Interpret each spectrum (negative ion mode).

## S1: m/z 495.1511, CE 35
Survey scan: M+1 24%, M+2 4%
59.014,13% C2H3O2-|71.014,18% C3H3O2-|75.008,5% C2H3O3-|85.029,28% C4H5O2-|95.014,11% C5H3O2-|
99.008,8% C4H3O3-|103.003,6% C3H3O4-|113.024,52% C5H5O3-|129.019,2%|175.025,16% C6H7O6-|
179.035,9% C9H7O4-|191.035,22% C10H7O4-|192.043,11% C10H8O4-•|199.113,2%|205.051,5% C11H9O4-|
207.066,3%|243.103,4%|275.129,19% C16H19O4-|287.092,10% C16H15O5-|319.118,100% C17H19O6-|
320.122,3%|495.150,3% C23H27O12- precursor
ID: Likely formula C23H28O12 ([M-H]-, ion C23H27O12-). Likely class: Organooxygen compounds. It comes off at 8.4 min.
Candidates for C23H28O12 [M-H]-, with the chance of each: mycophenolic acid glucuronide, COc1c(C)c2c(c(OC3OC(C(=O)O)C(O)C(O)C3O)c1CC=C(C)CCC(=O)O)C(=O)OC2 (0.30); mycophenolic acid acyl glucuronide, COc1c(C)c2c(c(O)c1CC=C(C)CCC(=O)OC1OC(C(=O)O)C(O)C(O)C1O)C(=O)OC2 (0.23); not listed (0.47)

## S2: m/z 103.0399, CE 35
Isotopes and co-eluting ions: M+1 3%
55.932,11%|56.987,9%|57.034,18% C3H5O-|59.014,100% C2H3O2-|103.040,17% C4H7O3- precursor
ID: The ion is C4H7O3-. It comes off at 8.4 min.

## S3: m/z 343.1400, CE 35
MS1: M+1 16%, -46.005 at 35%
59.014,34% C2H3O2-|63.996,23% C4O-•|71.014,66% C3H3O2-|85.029,32% C4H5O2-|101.024,78% C4H5O3-|
104.073,22%|163.061,100% C6H11O5-|167.000,21%|193.158,22%|224.826,23%|
260.281,20%|289.736,26%|297.134,83% C15H21O6-
ID: The ion is C16H23O8-. It comes off at 8.4 min.

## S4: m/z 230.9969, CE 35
65.046,5%|79.957,19%|80.965,7% HO3S-|92.026,37% C6H4O-•|96.960,30% HO4S-|
112.962,6%|136.016,20% C7H4O3-•|140.960,19%|144.820,6%|148.895,6%|
151.040,100% C8H7O3-|156.955,19%|169.040,5%|184.950,29%|230.996,7% C8H7O6S- precursor
ID: Likely formula C8H8O6S ([M-H]-, ion C8H7O6S-). It comes off at 8.5 min.
Candidates for C8H8O6S [M-H]-, with the chance of each: methyl-4-hydroxybenzoate O-sulfate, COC(=O)c1ccc(OS(=O)(=O)O)cc1 (0.27); Vanillin-4-sulfate, COc1cc(C=O)ccc1OS(=O)(=O)O (0.04); COC(=O)c1cccc(OS(=O)(=O)O)c1 (in silico) (0.04); not listed (0.65)

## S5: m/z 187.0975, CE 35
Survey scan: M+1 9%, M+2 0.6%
57.034,6% C3H5O-|79.957,13%|97.066,18% C6H9O-|107.050,45%|123.081,7% C8H11O-|
125.097,100% C8H13O-|143.107,3% C8H15O2-|187.097,33% C9H15O4- precursor
ID: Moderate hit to Azelaic acid, O=C(O)CCCCCCCC(=O)O; C9H16O4 as [M-H]-. The formula is firmer than the structure. Shorthand FA 9:1;O2. (Lipids and lipid-like molecules > Fatty Acyls). It comes off at 8.5 min.

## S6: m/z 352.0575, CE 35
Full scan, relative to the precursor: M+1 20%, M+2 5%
70.886,5%|100.933,6%|147.002,19%|156.868,4%|195.003,8%|
214.001,34% C8H4F2N2OS-•|215.009,100% C8H5F2N2OS- (*Sc1nc2ccc(OC(F)F)cc2[nH]1)|303.045,8%|328.783,5%|352.057,35% C15H12F2N3O3S- precursor
ID: 4'-O-Demethyl pantoprazole sulfide, C15H13F2N3O3S, [M-H]-, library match (level 2). SMILES COc1c(CSc2nc3ccc(OC(F)F)cc3[nH]2)[nH]ccc1=O Regioisomers cannot be ruled out by MS2. It comes off at 8.5 min.

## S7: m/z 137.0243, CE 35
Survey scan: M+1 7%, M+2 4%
65.039,4%|93.034,100% C6H5O-|137.024,14% C7H5O3- precursor
ID: Likely formula C7H6O3 ([M-H]-, ion C7H5O3-). It comes off at 8.5 min.
Candidates for C7H6O3 [M-H]-, with the chance of each: Salicylic acid, O=C(O)c1ccccc1O (0.39); 4-Hydroxybenzoic acid, O=C(O)c1ccc(O)cc1 (0.13); 5-oxocyclohexa-1,3-diene-1-carboxylic acid, O=C1C=CC=C(C(=O)O)C1 (0.04); not listed (0.44)

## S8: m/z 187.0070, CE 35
66.964,3%|70.896,3%|79.913,3%|79.957,16%|97.066,9%|
107.050,100% C7H7O-|123.081,5%|125.097,55%|125.965,3%|187.007,17% C7H7O4S- precursor
ID: Likely formula C7H8O4S ([M-H]-, ion C7H7O4S-). Likely class: Organic sulfuric acids and derivatives. It comes off at 8.5 min.
Candidates for C7H8O4S [M-H]-, with the chance of each: o-cresol sulfate, Cc1ccccc1OS(=O)(=O)O (0.10); p-Cresol sulfate, Cc1ccc(OS(=O)(=O)O)cc1 (0.09); (3-methylphenyl) hydrogen sulfate, Cc1cccc(OS(=O)(=O)O)c1 (0.04); not listed (0.77)

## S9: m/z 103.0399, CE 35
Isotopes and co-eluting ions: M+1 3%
56.996,11%|57.034,17% C3H5O-|59.014,100% C2H3O2-|92.124,11%|103.040,14% C4H7O3- precursor
ID: The ion is C4H7O3-. It comes off at 8.6 min.

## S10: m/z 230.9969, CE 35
62.083,4%|70.899,4%|79.957,20%|80.965,5% HO3S-|92.026,33% C6H4O-•|
96.960,20% HO4S-|97.929,4%|136.016,19% C7H4O3-•|140.960,10%|151.040,100% C8H7O3-|
152.058,3%|156.955,16%|178.964,4%|184.942,4%|184.950,23%|
230.997,10% C8H7O6S- precursor
ID: Likely formula C8H8O6S ([M-H]-, ion C8H7O6S-). It comes off at 8.6 min.
Candidates for C8H8O6S [M-H]-, with the chance of each: methyl-4-hydroxybenzoate O-sulfate, COC(=O)c1ccc(OS(=O)(=O)O)cc1 (0.27); Vanillin-4-sulfate, COc1cc(C=O)ccc1OS(=O)(=O)O (0.04); COC(=O)c1cccc(OS(=O)(=O)O)c1 (in silico) (0.04); not listed (0.65)

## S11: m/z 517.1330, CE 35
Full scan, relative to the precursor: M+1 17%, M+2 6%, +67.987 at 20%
56.981,4%|245.082,5% C14H13O4-|341.100,100% C17H18NaO6-|359.017,5%|363.092,5% C14H19O11-|
440.956,4%|478.484,5%
ID: Likely formula C23H28O12 ([M+Na-2H]-, ion C23H26NaO12-). Likely class: Organooxygen compounds. This ion alone may not settle the call. It comes off at 8.6 min.

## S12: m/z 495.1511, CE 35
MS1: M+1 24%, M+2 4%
59.014,13% C2H3O2-|71.014,21% C3H3O2-|75.008,5% C2H3O3-|85.029,34% C4H5O2-|87.008,2%|
95.014,11% C5H3O2-|99.008,7% C4H3O3-|103.003,7% C3H3O4-|113.024,48% C5H5O3-|117.019,2%|
129.019,2%|175.024,18% C6H7O6-|179.035,12% C9H7O4-|191.035,21% C10H7O4-|192.043,11% C10H8O4-•|
205.050,6% C11H9O4-|207.066,3%|243.102,4% C15H15O3-|275.129,18% C16H19O4-|287.092,9% C16H15O5-|
319.118,100% C17H19O6-|495.149,3% C23H27O12- precursor
ID: Likely formula C23H28O12 ([M-H]-, ion C23H27O12-). Likely class: Organooxygen compounds. It comes off at 8.6 min.
Candidates for C23H28O12 [M-H]-, with the chance of each: mycophenolic acid glucuronide, COc1c(C)c2c(c(OC3OC(C(=O)O)C(O)C(O)C3O)c1CC=C(C)CCC(=O)O)C(=O)OC2 (0.30); mycophenolic acid acyl glucuronide, COc1c(C)c2c(c(O)c1CC=C(C)CCC(=O)OC1OC(C(=O)O)C(O)C(O)C1O)C(=O)OC2 (0.23); not listed (0.47)

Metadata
Source: Homo sapiens
MS platform: Thermo Fusion Tribrid Orbitrap
Material: colon biopsy
Clinical group: non-IBD control
Treatment: none (non-IBD control)
Sample: factor: Control; chromatography: Reversed phase; ACQUITY UPLC CSH C18 (100 x 1 mm, 1.7 um); sample source: Biopsy
Data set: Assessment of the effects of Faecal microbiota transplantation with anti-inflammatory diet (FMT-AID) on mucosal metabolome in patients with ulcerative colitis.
